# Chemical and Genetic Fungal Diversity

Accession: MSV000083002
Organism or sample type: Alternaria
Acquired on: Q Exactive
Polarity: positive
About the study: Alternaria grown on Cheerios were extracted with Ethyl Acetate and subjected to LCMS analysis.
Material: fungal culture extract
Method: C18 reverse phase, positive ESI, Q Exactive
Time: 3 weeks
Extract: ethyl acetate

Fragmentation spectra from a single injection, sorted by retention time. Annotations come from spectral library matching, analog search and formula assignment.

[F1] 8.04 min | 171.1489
171.1487 100 C9H19N2O+ (precursor)
89.0707 63 C3H9N2O+
72.0443 35 C3H6NO+
83.0853 10 C6H11+
130.0496 9
69.0698 6 C5H9+
84.0442 5 C4H6NO+
111.0438 4
100.1119 4 C6H14N+
109.1011 4 C8H13+
153.1268 4
135.1166 4
55.0545 3 C4H7+
153.0909 3
107.0855 3 C8H11+
81.0696 3 C6H9+
111.0803 3 C7H11O+
125.0959 3 C8H13O+
Best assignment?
C9H19N2O+; most likely C9H18N2O as [M+H]+. No structure assigned.
Candidates for C9H18N2O [M+H]+, with the chance of each: 3-Cyclohexyl-1,1-dimethylurea, CN(C)C(=O)NC1CCCCC1 14% | not listed 86%

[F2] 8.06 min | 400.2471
201.1634 100 C15H21+
196.0965 37 C10H14NO3+
400.2465 33 C24H34NO4+ (precursor)
145.1009 31 C11H13+
105.0697 24 C8H9+
159.1166 23 C12H15+
107.0853 20 C8H11+
382.2363 18 C24H32NO3+
178.0858 16 C10H12NO2+
84.0443 14 C4H6NO+
81.0697 14 C6H9+
69.0699 13
188.0550 12
95.0854 12 C7H11+
202.1668 10
200.0914 10
109.1010 10 C8H13+
93.0697 9 C7H9+
What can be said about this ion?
Tentative: Altersetin (C24H33NO4, [M+H]+), OC(C)C1N=C(O)C(=C(O)C2(C)C(C=CC=CC)C=CC3CC(C)CCC32)C1=O, or a close isomer. Could also be CC=CC=CC1C=CC2CC(C)CCC2C1(C)C(=O)c1c(O)[nH]c(C(C)O)c1O.

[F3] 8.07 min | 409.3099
409.3095 100 C28H41O2+ (precursor)
173.0957 43 C12H13O+
69.0698 42 C5H9+
71.0491 20 C4H7O+
83.0853 15 C6H11+
391.2987 13 C28H39O+
81.0697 11 C6H9+
95.0854 11 C7H11+
267.1737 10 C19H23O+
159.1164 9 C12H15+
57.0701 9 C4H9+
107.0854 9 C8H11+
109.1010 7 C8H13+
123.1165 7 C9H15+
265.1585 7 C19H21O+
145.1010 7 C11H13+
187.1115 7 C13H15O+
349.2523 6 C25H33O+
Which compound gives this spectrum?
Ion formula C28H41O2+; adduct and structure open.

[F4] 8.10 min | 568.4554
368.3512 100 C23H46NO2+
568.4555 56 C33H62NO6+ (precursor)
311.2936 46 C20H39O2+
123.1165 43 C9H15+
102.0911 34 C5H12NO+
81.0697 15 C6H9+
369.3544 14
84.0806 7 C5H10N+
62.0601 5 C2H8NO+
312.2970 5
394.3667 5 C25H48NO2+
95.0853 3
328.3199 3
57.0701 2
128.1066 2
67.0542 2
124.1199 2
Identity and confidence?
Ion formula C33H62NO6+; adduct and structure open.

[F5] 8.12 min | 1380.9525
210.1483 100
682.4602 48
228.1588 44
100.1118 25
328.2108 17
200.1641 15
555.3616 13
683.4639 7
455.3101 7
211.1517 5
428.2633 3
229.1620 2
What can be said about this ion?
No annotation.

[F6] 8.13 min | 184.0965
184.0961 100 C9H14NO3+ (precursor)
139.0751 36 C8H11O2+
125.0595 27 C7H9O2+
167.0699 23 C9H11O3+
141.9831 11
166.0854 10 C9H12NO2+
142.0495 6 C6H8NO3+
117.9795 6
157.0856 6 C8H13O3+
123.0438 5 C7H7O2+
97.0646 5 C6H9O+
132.9667 5
81.0697 5 C6H9+
142.0859 5 C7H12NO2+
116.9717 4
121.0647 4 C8H9O+
114.9561 4
93.0697 4 C7H9+
Annotation?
Ion formula C9H14NO3+; adduct and structure open.

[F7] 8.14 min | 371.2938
353.2830 100 C25H37O+
371.2949 64 C25H39O2+ (precursor)
335.2722 38 C25H35+
145.1010 34 C11H13+
95.0853 32 C7H11+
147.1166 32 C11H15+
147.0650 24
105.0697 24 C8H9+
81.0698 24 C6H9+
133.1010 24 C10H13+
107.0853 24 C8H11+
109.1011 23 C8H13+
159.1164 21 C12H15+
121.1010 21 C9H13+
97.1010 20 C7H13+
175.1477 18 C13H19+
129.0544 17
173.1322 17 C13H17+
Best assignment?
Ion formula probably C25H39O2+.

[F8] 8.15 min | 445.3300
69.0698 100 C5H9+
83.0853 30 C6H11+
409.3097 21 C28H41O2+
445.3312 18 C28H45O4+ (precursor)
57.0701 18 C4H9+
285.1846 18 C19H25O2+
125.1322 18 C9H17+
189.0906 14 C12H13O2+
283.1688 8
427.3213 8 C28H43O3+
95.0854 7 C7H11+
81.0697 7 C6H9+
267.1737 7
133.1010 6 C10H13+
107.0853 6 C8H11+
109.1010 6 C8H13+
147.1165 5 C11H15+
257.1897 5 C18H25O+
Best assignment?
Ion formula C28H45O4+; adduct and structure open.

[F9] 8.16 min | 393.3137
393.3132 100 C28H41O+ (precursor)
69.0698 74 C5H9+
375.3037 26 C28H39+
83.0854 25 C6H11+
57.0701 17 C4H9+
95.0853 14 C7H11+
249.1633 14 C19H21+
267.1743 13 C19H23O+
109.1010 13 C8H13+
251.1787 12 C19H23+
81.0697 12 C6H9+
149.0231 10
157.1008 9 C12H13+
309.2206 9 C22H29O+
145.1009 8 C11H13+
107.0853 8 C8H11+
147.1165 8 C11H15+
268.1806 8 C19H24O+•
What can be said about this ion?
Ion formula C28H41O+; adduct and structure open. Class: Steroids and steroid derivatives.

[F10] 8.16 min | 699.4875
210.1484 100 C12H20NO2+
228.1589 47 C12H22NO3+
100.1118 33 C6H14N+
200.1641 19 C11H22NO2+
328.2109 15 C17H30NO5+
682.4605 12 C36H64N3O9+
555.3623 7 C29H51N2O8+
211.1517 6
455.3104 5 C24H43N2O6+
229.1622 3
683.4647 3
Which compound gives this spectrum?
[M+NH4]+, C36H63N3O9, CCC(C)C1C(=O)OC(C(C)C)C(=O)N(C)C(C(C)CC)C(=O)OC(C(C)C)C(=O)N(C)C(C(C)CC)C(=O)OC(C(C)C)C(=O)N1C, Enniatin A [level 2] Isomers are not excluded. Class: Organic acids and derivatives > Peptidomimetics.

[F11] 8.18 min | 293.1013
257.0803 100 C15H13O4+
275.0909 37 C15H15O5+
229.0855 23 C14H13O3+
258.0836 9
239.0696 6 C15H11O3+
201.0907 6
293.1025 5 C15H17O6+ (precursor)
231.1012 5 C14H15O3+
213.0906 5 C14H13O2+
276.0939 3
211.0749 3
69.0335 3 C4H5O+
198.0669 3
247.0966 3 C14H15O4+
203.1060 3 C13H15O2+
197.0592 2
225.0540 2
243.0646 2
Annotation?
Level 2: Altenuene | C15H16O6 | [M+H]+ | COc1cc(O)c2c(c1)C1=CC(O)C(O)CC1(C)OC2=O. Compound class: Organoheterocyclic compounds / Benzopyrans.

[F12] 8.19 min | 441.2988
69.0698 100 C5H9+
315.2310 60 C21H31O2+
125.1322 32 C9H17+
83.0854 31 C6H11+
71.0491 27 C4H7O+
57.0701 19 C4H9+
85.0646 16 C5H9O+
245.1532 9 C16H21O2+
316.2345 9
191.1064 8 C12H15O2+
113.0595 7 C6H9O2+
301.2155 7 C20H29O2+
230.1296 6
95.0853 5 C7H11+
81.0697 5 C6H9+
55.0545 5 C4H7+
107.0853 4 C8H11+
231.1373 4 C15H19O2+
Identity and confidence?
Ion formula C28H41O4+; adduct and structure open.
